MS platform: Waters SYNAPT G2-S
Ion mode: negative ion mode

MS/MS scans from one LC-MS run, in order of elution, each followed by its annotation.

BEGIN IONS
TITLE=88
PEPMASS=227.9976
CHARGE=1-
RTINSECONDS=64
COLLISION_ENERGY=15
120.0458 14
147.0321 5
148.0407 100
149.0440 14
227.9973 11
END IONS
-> Ion C8H6NO5S-, likely [M-H]- of C8H7NO5S; structure open. (p = 0.99).
Chance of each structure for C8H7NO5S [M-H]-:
(2-oxo-1,3-dihydroindol-5-yl) hydrogen sulfate, O=C1Cc2cc(OS(=O)(=O)O)ccc2N1 0.22
(5-hydroxy-1H-indol-6-yl) hydrogen sulfate, O=S(=O)(O)Oc1cc2[nH]ccc2cc1O 0.07
O=C1Cc2ccc(OS(=O)(=O)O)cc2N1 (in silico) 0.04
none of these 0.67
Peak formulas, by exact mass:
227.9973 precursor
148.0407 C8H6NO2-
120.0458 C7H6NO-

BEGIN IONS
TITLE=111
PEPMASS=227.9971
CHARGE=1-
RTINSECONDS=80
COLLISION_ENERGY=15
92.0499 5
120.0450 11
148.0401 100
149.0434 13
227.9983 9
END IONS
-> Ion C8H6NO5S-, likely [M-H]- of C8H7NO5S; structure open. (p = 0.99).
Chance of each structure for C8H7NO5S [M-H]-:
(2-oxo-1,3-dihydroindol-5-yl) hydrogen sulfate, O=C1Cc2cc(OS(=O)(=O)O)ccc2N1 0.22
(5-hydroxy-1H-indol-6-yl) hydrogen sulfate, O=S(=O)(O)Oc1cc2[nH]ccc2cc1O 0.07
O=C1Cc2ccc(OS(=O)(=O)O)cc2N1 (in silico) 0.04
none of these 0.67
Peak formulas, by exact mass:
227.9983 precursor
148.0401 C8H6NO2-
120.0450 C7H6NO-
92.0499 C6H6N-

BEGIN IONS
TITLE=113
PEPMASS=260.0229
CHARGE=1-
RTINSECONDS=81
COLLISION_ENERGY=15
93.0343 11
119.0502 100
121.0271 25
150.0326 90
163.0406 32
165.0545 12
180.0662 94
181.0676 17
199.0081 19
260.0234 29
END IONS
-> The ion is C9H10NO6S-. Likely class: Carboxylic acids and derivatives. (p = 1.00).
Peak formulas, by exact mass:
260.0234 precursor
199.0081 C8H7O4S-
180.0662 C9H10NO3-
165.0545 C9H9O3-
163.0406 C9H7O3-
119.0502 C8H7O-
93.0343 C6H5O-

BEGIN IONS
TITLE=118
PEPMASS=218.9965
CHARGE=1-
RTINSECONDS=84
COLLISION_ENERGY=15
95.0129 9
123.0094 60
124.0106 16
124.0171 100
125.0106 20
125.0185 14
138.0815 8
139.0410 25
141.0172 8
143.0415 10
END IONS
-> Ion C7H7O6S-, likely [M-H]- of C7H8O6S; structure open. (p = 0.96).
Chance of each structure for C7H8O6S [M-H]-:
Methylpyrogallol sulfate 1, COc1cccc(O)c1OS(=O)(=O)O 0.09
Methylpyrogallol sulfate 2, COc1cccc(OS(=O)(=O)O)c1O 0.07
2-methylpyrogallol sulfate, COc1c(O)cccc1OS(=O)(=O)O 0.04
none of these 0.80
Peak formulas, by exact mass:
139.0410 C7H7O3-
95.0129 C5H3O2-

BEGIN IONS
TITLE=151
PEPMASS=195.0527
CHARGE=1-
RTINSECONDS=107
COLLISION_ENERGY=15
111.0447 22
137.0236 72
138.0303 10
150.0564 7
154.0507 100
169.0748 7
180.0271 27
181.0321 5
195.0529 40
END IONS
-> Ion C7H7N4O3-, likely [M-H]- of C7H8N4O3; structure open. (p = 0.92).
Chance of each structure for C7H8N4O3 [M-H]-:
1,7-dimethyluric acid, Cn1c(=O)[nH]c2[nH]c(=O)n(C)c2c1=O 0.25
1,3-dimethyluric acid, Cn1c(=O)c2[nH]c(=O)[nH]c2n(C)c1=O 0.13
6,8-dihydroxy-3,7-dimethylpurin-2-one, Cn1c(=O)[nH]c(=O)c2c1[nH]c(=O)n2C 0.08
1,9-dimethyluric acid, Cn1c(=O)[nH]c2c([nH]c(=O)n2C)c1=O 0.07
Cn1c(=O)n(C)c2c(=O)[nH]c(=O)[nH]c21 0.05
none of these 0.42
Peak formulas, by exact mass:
195.0529 precursor
138.0303 C5H4N3O2-

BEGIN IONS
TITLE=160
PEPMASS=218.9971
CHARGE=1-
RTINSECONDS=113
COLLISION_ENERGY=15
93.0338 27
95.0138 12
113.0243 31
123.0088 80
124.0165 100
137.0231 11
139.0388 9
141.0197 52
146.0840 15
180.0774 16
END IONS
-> Ion C7H7O6S-, likely [M-H]- of C7H8O6S; structure open. (p = 0.96).
Peak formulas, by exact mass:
141.0197 C6H5O4-
139.0388 C7H7O3-
137.0231 C7H5O3-
113.0243 C5H5O3-
95.0138 C5H3O2-
93.0338 C6H5O-

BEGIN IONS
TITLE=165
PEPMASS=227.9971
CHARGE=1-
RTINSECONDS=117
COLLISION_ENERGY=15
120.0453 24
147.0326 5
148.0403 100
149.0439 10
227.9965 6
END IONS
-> Ion C8H6NO5S-, likely [M-H]- of C8H7NO5S; structure open. (p = 0.99).
Chance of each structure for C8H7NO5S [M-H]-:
(2-oxo-1,3-dihydroindol-5-yl) hydrogen sulfate, O=C1Cc2cc(OS(=O)(=O)O)ccc2N1 0.22
(5-hydroxy-1H-indol-6-yl) hydrogen sulfate, O=S(=O)(O)Oc1cc2[nH]ccc2cc1O 0.07
O=C1Cc2ccc(OS(=O)(=O)O)cc2N1 (in silico) 0.04
none of these 0.67
Peak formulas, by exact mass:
227.9965 precursor
148.0403 C8H6NO2-
120.0453 C7H6NO-

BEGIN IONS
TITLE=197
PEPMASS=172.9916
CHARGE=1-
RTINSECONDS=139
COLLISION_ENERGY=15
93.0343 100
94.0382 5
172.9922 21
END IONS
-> Ion C6H5O4S-, likely [M-H]- of C6H6O4S; structure open. (p = 0.94).
Chance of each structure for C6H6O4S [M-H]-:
Phenylsulfate, O=S(=O)(O)Oc1ccccc1 0.32
O-phenolsulfonic acid, O=S(=O)(O)c1ccccc1O 0.12
Phenolsulfonic acid, O=S(=O)(O)c1ccc(O)cc1 0.03
none of these 0.53
Peak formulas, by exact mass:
172.9922 precursor
93.0343 C6H5O-

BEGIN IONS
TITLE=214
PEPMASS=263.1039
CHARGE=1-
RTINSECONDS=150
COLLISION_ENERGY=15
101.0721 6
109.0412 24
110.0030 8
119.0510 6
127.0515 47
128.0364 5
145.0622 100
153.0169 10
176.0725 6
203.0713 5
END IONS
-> C13H16N2O4, [M-H]-: Phenylacetylglutamine or an isomer (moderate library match). NC(=O)CCC(NC(=O)Cc1ccccc1)C(=O)O Could also be Phenylacetylisoglutamine (NC(=O)C(CCC(=O)O)NC(=O)Cc1ccccc1).
Peak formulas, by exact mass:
145.0622 C5H9N2O3-
128.0364 C5H6NO3-
127.0515 C5H7N2O2-
109.0412 C5H5N2O-
101.0721 C4H9N2O-

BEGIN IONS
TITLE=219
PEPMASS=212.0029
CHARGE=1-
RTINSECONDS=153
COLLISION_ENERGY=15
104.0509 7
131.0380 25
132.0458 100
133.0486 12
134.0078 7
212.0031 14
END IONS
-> The ion is C8H6NO4S-. (p = 1.00).
Peak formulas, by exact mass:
212.0031 precursor
134.0078 C7H4NS-
132.0458 C8H6NO-
104.0509 C7H6N-

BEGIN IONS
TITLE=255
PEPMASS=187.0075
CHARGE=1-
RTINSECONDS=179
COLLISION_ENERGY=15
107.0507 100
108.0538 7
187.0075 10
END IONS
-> The ion is C7H7O4S-. (p = 1.00).
Peak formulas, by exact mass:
187.0075 precursor
107.0507 C7H7O-

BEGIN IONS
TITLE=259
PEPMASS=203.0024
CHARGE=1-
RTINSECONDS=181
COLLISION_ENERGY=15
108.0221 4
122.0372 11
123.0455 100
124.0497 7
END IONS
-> Ion C7H7O5S-, likely [M-H]- of C7H8O5S; structure open. Likely class: Organic sulfuric acids and derivatives. (p = 0.97).
Chance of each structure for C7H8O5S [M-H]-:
2-Methoxyphenol sulfate, COc1ccccc1OS(=O)(=O)O 0.26
3-Methoxyphenol sulfate, COc1cccc(OS(=O)(=O)O)c1 0.07
none of these 0.67
Peak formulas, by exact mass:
123.0455 C7H7O2-

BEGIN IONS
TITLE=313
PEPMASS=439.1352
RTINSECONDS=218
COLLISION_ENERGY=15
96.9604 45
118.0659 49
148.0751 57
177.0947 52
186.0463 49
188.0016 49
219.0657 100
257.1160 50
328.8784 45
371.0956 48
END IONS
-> Not annotated.

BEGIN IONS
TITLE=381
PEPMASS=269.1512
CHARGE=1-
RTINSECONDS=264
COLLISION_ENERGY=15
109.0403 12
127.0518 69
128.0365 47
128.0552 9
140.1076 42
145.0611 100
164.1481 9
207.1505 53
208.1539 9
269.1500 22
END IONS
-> The ion is C13H21N2O4-. (p = 1.00).
Peak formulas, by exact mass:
269.1500 precursor
207.1505 C12H19N2O-
145.0611 C5H9N2O3-
140.1076 C8H14NO-
128.0365 C5H6NO3-
127.0518 C5H7N2O2-
109.0403 C5H5N2O-

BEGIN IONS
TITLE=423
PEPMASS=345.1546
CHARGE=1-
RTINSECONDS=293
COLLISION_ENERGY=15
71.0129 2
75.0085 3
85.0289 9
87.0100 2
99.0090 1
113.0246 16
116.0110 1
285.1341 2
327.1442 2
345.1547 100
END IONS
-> The ion is C16H25O8-. (p = 1.00).
Peak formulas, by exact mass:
345.1547 precursor
327.1442 C16H23O7-
285.1341 C14H21O6-
113.0246 C5H5O3-
99.0090 C4H3O3-
87.0100 C3H3O3-
85.0289 C4H5O2-
75.0085 C2H3O3-
71.0129 C3H3O2-

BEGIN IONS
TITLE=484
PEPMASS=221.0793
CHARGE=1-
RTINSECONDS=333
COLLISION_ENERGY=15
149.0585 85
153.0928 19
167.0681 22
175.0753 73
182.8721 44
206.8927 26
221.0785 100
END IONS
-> The ion is C10H14NaO4-. This ion alone may not settle the call. (p = 0.96).
Peak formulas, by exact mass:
221.0785 precursor
175.0753 C9H12NaO2-
167.0681 C7H12NaO3-
153.0928 C9H13O2-
149.0585 C7H10NaO2-

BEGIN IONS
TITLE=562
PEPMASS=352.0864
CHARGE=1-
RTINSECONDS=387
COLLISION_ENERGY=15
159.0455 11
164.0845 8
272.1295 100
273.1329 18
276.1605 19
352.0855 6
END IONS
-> Ion C16H18NO6S-, likely [M-H]- of C16H19NO6S; structure open. (p = 0.95).
Peak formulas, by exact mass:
352.0855 precursor
272.1295 C16H18NO3-
159.0455 C10H7O2-

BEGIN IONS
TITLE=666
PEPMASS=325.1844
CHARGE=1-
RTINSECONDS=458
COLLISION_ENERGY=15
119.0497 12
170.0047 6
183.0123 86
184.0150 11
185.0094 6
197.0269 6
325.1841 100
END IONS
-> Ion C18H29O3S-, likely [M-H]- of C18H30O3S; structure open. (p = 0.99).
Chance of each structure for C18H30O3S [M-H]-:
4-dodecan-6-ylbenzenesulfonic acid, CCCCCCC(CCCCC)c1ccc(S(=O)(=O)O)cc1 0.24
4-dodecan-3-ylbenzenesulfonic acid, CCCCCCCCCC(CC)c1ccc(S(=O)(=O)O)cc1 0.13
4-dodecan-5-ylbenzenesulfonic acid, CCCCCCCC(CCCC)c1ccc(S(=O)(=O)O)cc1 0.11
Dodecylbenzenesulfonic acid, CCCCCCCCCCCCc1ccc(S(=O)(=O)O)cc1 0.05
4-dodecan-4-ylbenzenesulfonic acid, CCCCCCCCC(CCC)c1ccc(S(=O)(=O)O)cc1 0.04
none of these 0.43
Peak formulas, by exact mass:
325.1841 precursor
197.0269 C9H9O3S-
183.0123 C8H7O3S-
119.0497 C8H7O-

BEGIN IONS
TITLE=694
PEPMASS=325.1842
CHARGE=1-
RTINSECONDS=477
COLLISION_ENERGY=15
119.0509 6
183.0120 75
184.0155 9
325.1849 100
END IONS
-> Ion C18H29O3S-, likely [M-H]- of C18H30O3S; structure open. (p = 1.00).
Chance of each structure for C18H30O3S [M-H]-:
4-dodecan-6-ylbenzenesulfonic acid, CCCCCCC(CCCCC)c1ccc(S(=O)(=O)O)cc1 0.24
4-dodecan-3-ylbenzenesulfonic acid, CCCCCCCCCC(CC)c1ccc(S(=O)(=O)O)cc1 0.13
4-dodecan-5-ylbenzenesulfonic acid, CCCCCCCC(CCCC)c1ccc(S(=O)(=O)O)cc1 0.11
Dodecylbenzenesulfonic acid, CCCCCCCCCCCCc1ccc(S(=O)(=O)O)cc1 0.05
4-dodecan-4-ylbenzenesulfonic acid, CCCCCCCCC(CCC)c1ccc(S(=O)(=O)O)cc1 0.04
none of these 0.43
Peak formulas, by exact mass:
325.1849 precursor
183.0120 C8H7O3S-
119.0509 C8H7O-

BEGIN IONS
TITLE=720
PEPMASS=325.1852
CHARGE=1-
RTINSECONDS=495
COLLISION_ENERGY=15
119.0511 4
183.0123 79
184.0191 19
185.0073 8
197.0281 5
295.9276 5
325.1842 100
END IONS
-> Ion C18H29O3S-, likely [M-H]- of C18H30O3S; structure open. Likely class: Benzene and substituted derivatives. (p = 0.97).
Chance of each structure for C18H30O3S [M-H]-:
4-dodecan-6-ylbenzenesulfonic acid, CCCCCCC(CCCCC)c1ccc(S(=O)(=O)O)cc1 0.24
4-dodecan-3-ylbenzenesulfonic acid, CCCCCCCCCC(CC)c1ccc(S(=O)(=O)O)cc1 0.13
4-dodecan-5-ylbenzenesulfonic acid, CCCCCCCC(CCCC)c1ccc(S(=O)(=O)O)cc1 0.11
Dodecylbenzenesulfonic acid, CCCCCCCCCCCCc1ccc(S(=O)(=O)O)cc1 0.05
4-dodecan-4-ylbenzenesulfonic acid, CCCCCCCCC(CCC)c1ccc(S(=O)(=O)O)cc1 0.04
none of these 0.43
Peak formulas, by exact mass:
325.1842 precursor
197.0281 C9H9O3S-
183.0123 C8H7O3S-
119.0511 C8H7O-

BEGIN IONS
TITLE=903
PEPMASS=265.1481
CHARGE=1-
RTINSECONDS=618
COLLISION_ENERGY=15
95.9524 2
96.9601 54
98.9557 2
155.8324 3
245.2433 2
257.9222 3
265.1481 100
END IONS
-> The ion is C12H25O4S-. (p = 0.99).
Peak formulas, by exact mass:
265.1481 precursor
96.9601 HO4S-

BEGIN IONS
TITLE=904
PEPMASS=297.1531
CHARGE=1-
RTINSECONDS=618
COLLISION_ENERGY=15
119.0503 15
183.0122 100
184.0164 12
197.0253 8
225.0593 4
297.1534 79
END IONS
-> Ion C16H25O3S-, likely [M-H]- of C16H26O3S; structure open. Likely class: Benzene and substituted derivatives. (p = 0.97).
Chance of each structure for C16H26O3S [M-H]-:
4-decan-3-ylbenzenesulfonic acid, CCCCCCCC(CC)c1ccc(S(=O)(=O)O)cc1 0.18
4-decan-2-ylbenzenesulfonic acid, CCCCCCCCC(C)c1ccc(S(=O)(=O)O)cc1 0.07
4-decylbenzenesulfonic acid, CCCCCCCCCCc1ccc(S(=O)(=O)O)cc1 0.05
4-decan-5-ylbenzenesulfonic acid, CCCCCC(CCCC)c1ccc(S(=O)(=O)O)cc1 0.04
C10-LAS, CCCCCCC(CCC)c1ccc(S(=O)(=O)O)cc1 0.04
none of these 0.62
Peak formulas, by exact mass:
297.1534 precursor
225.0593 C11H13O3S-
183.0122 C8H7O3S-
119.0503 C8H7O-

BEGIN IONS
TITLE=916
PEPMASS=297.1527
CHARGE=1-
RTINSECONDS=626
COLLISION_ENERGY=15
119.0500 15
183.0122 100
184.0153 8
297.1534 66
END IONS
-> Ion C16H25O3S-, likely [M-H]- of C16H26O3S; structure open. Likely class: Benzene and substituted derivatives. (p = 0.98).
Chance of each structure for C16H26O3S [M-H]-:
4-decan-3-ylbenzenesulfonic acid, CCCCCCCC(CC)c1ccc(S(=O)(=O)O)cc1 0.18
4-decan-2-ylbenzenesulfonic acid, CCCCCCCCC(C)c1ccc(S(=O)(=O)O)cc1 0.07
4-decylbenzenesulfonic acid, CCCCCCCCCCc1ccc(S(=O)(=O)O)cc1 0.05
4-decan-5-ylbenzenesulfonic acid, CCCCCC(CCCC)c1ccc(S(=O)(=O)O)cc1 0.04
C10-LAS, CCCCCCC(CCC)c1ccc(S(=O)(=O)O)cc1 0.04
none of these 0.62
Peak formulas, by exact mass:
297.1534 precursor
183.0122 C8H7O3S-
119.0500 C8H7O-

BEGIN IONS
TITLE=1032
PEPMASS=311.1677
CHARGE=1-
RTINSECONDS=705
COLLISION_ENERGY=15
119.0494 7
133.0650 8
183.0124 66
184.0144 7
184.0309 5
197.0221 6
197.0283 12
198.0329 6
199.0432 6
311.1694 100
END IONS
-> Ion C17H27O3S-, likely [M-H]- of C17H28O3S; structure open. (p = 0.95).
Chance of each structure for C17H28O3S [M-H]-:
4-undecylbenzenesulfonic acid, CCCCCCCCCCCc1ccc(S(=O)(=O)O)cc1 0.30
4-undecan-3-ylbenzenesulfonic acid, CCCCCCCCC(CC)c1ccc(S(=O)(=O)O)cc1 0.07
C11-LAS, CCCCCCC(CCCC)c1ccc(S(=O)(=O)O)cc1 0.03
none of these 0.60
Peak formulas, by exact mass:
311.1694 precursor
199.0432 C9H11O3S-
197.0283 C9H9O3S-
183.0124 C8H7O3S-
133.0650 C9H9O-
119.0494 C8H7O-

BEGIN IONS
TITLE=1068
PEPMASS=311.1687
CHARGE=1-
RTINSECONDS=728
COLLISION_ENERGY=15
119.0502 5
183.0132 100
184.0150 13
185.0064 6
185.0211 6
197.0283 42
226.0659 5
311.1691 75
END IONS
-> Ion C17H27O3S-, likely [M-H]- of C17H28O3S; structure open. (p = 0.95).
Chance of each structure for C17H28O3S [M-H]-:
4-undecan-3-ylbenzenesulfonic acid, CCCCCCCCC(CC)c1ccc(S(=O)(=O)O)cc1 0.13
4-undecan-6-ylbenzenesulfonic acid, CCCCCC(CCCCC)c1ccc(S(=O)(=O)O)cc1 0.11
C11-LAS, CCCCCCC(CCCC)c1ccc(S(=O)(=O)O)cc1 0.07
4-undecan-2-ylbenzenesulfonic acid, CCCCCCCCCC(C)c1ccc(S(=O)(=O)O)cc1 0.07
none of these 0.62
Peak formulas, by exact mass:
311.1691 precursor
197.0283 C9H9O3S-
183.0132 C8H7O3S-
119.0502 C8H7O-

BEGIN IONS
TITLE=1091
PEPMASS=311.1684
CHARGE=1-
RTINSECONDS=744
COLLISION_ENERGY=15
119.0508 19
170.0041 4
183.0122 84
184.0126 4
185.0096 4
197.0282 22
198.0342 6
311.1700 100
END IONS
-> Ion C17H27O3S-, likely [M-H]- of C17H28O3S; structure open. Likely class: Benzene and substituted derivatives. (p = 0.95).
Chance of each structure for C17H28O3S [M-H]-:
4-undecan-3-ylbenzenesulfonic acid, CCCCCCCCC(CC)c1ccc(S(=O)(=O)O)cc1 0.13
4-undecan-6-ylbenzenesulfonic acid, CCCCCC(CCCCC)c1ccc(S(=O)(=O)O)cc1 0.11
C11-LAS, CCCCCCC(CCCC)c1ccc(S(=O)(=O)O)cc1 0.07
4-undecan-2-ylbenzenesulfonic acid, CCCCCCCCCC(C)c1ccc(S(=O)(=O)O)cc1 0.07
none of these 0.62
Peak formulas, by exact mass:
311.1700 precursor
197.0282 C9H9O3S-
183.0122 C8H7O3S-
119.0508 C8H7O-

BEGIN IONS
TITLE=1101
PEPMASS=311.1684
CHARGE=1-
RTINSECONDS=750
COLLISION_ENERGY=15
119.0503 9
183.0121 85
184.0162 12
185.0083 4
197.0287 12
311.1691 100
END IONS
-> Ion C17H27O3S-, likely [M-H]- of C17H28O3S; structure open. Likely class: Benzene and substituted derivatives. (p = 0.96).
Chance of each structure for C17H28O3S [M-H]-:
4-undecan-3-ylbenzenesulfonic acid, CCCCCCCCC(CC)c1ccc(S(=O)(=O)O)cc1 0.13
4-undecan-6-ylbenzenesulfonic acid, CCCCCC(CCCCC)c1ccc(S(=O)(=O)O)cc1 0.11
C11-LAS, CCCCCCC(CCCC)c1ccc(S(=O)(=O)O)cc1 0.07
4-undecan-2-ylbenzenesulfonic acid, CCCCCCCCCC(C)c1ccc(S(=O)(=O)O)cc1 0.07
none of these 0.62
Peak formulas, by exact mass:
311.1691 precursor
197.0287 C9H9O3S-
183.0121 C8H7O3S-
119.0503 C8H7O-

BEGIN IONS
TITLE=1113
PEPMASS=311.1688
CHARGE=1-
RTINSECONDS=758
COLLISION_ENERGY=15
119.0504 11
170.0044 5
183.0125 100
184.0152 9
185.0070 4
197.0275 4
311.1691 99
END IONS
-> The ion is C17H27O3S-. Likely class: Benzene and substituted derivatives. (p = 1.00).
Peak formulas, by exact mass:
311.1691 precursor
197.0275 C9H9O3S-
183.0125 C8H7O3S-
119.0504 C8H7O-

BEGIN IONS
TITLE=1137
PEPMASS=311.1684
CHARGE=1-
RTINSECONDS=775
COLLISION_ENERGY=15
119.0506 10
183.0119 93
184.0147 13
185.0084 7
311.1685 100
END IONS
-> Ion C17H27O3S-, likely [M-H]- of C17H28O3S; structure open. Likely class: Benzene and substituted derivatives. (p = 0.98).
Chance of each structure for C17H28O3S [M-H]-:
4-undecan-3-ylbenzenesulfonic acid, CCCCCCCCC(CC)c1ccc(S(=O)(=O)O)cc1 0.13
4-undecan-6-ylbenzenesulfonic acid, CCCCCC(CCCCC)c1ccc(S(=O)(=O)O)cc1 0.11
C11-LAS, CCCCCCC(CCCC)c1ccc(S(=O)(=O)O)cc1 0.07
4-undecan-2-ylbenzenesulfonic acid, CCCCCCCCCC(C)c1ccc(S(=O)(=O)O)cc1 0.07
none of these 0.62
Peak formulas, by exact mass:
311.1685 precursor
183.0119 C8H7O3S-
119.0506 C8H7O-

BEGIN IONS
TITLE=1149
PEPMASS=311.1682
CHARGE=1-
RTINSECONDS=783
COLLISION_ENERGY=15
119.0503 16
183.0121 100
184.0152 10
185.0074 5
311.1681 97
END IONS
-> Ion C17H27O3S-, likely [M-H]- of C17H28O3S; structure open. Likely class: Benzene and substituted derivatives. (p = 0.97).
Chance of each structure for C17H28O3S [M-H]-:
4-undecan-3-ylbenzenesulfonic acid, CCCCCCCCC(CC)c1ccc(S(=O)(=O)O)cc1 0.13
4-undecan-6-ylbenzenesulfonic acid, CCCCCC(CCCCC)c1ccc(S(=O)(=O)O)cc1 0.11
C11-LAS, CCCCCCC(CCCC)c1ccc(S(=O)(=O)O)cc1 0.07
4-undecan-2-ylbenzenesulfonic acid, CCCCCCCCCC(C)c1ccc(S(=O)(=O)O)cc1 0.07
none of these 0.62
Peak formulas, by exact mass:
311.1681 precursor
183.0121 C8H7O3S-
119.0503 C8H7O-

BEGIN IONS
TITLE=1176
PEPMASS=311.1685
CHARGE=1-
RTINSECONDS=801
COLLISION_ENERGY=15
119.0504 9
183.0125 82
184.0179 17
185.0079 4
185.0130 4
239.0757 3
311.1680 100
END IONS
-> Ion C17H27O3S-, likely [M-H]- of C17H28O3S; structure open. Likely class: Benzene and substituted derivatives. (p = 0.98).
Chance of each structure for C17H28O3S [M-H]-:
4-undecan-3-ylbenzenesulfonic acid, CCCCCCCCC(CC)c1ccc(S(=O)(=O)O)cc1 0.13
4-undecan-6-ylbenzenesulfonic acid, CCCCCC(CCCCC)c1ccc(S(=O)(=O)O)cc1 0.11
C11-LAS, CCCCCCC(CCCC)c1ccc(S(=O)(=O)O)cc1 0.07
4-undecan-2-ylbenzenesulfonic acid, CCCCCCCCCC(C)c1ccc(S(=O)(=O)O)cc1 0.07
none of these 0.62
Peak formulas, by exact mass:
311.1680 precursor
239.0757 C12H15O3S-
183.0125 C8H7O3S-
119.0504 C8H7O-

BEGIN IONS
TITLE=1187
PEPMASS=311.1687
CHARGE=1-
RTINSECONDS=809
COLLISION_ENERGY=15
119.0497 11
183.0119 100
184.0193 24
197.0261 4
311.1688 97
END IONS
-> Ion C17H27O3S-, likely [M-H]- of C17H28O3S; structure open. Likely class: Benzene and substituted derivatives. (p = 0.97).
Chance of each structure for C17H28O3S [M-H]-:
4-undecan-3-ylbenzenesulfonic acid, CCCCCCCCC(CC)c1ccc(S(=O)(=O)O)cc1 0.13
4-undecan-6-ylbenzenesulfonic acid, CCCCCC(CCCCC)c1ccc(S(=O)(=O)O)cc1 0.11
C11-LAS, CCCCCCC(CCCC)c1ccc(S(=O)(=O)O)cc1 0.07
4-undecan-2-ylbenzenesulfonic acid, CCCCCCCCCC(C)c1ccc(S(=O)(=O)O)cc1 0.07
none of these 0.62
Peak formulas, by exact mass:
311.1688 precursor
183.0119 C8H7O3S-
119.0497 C8H7O-
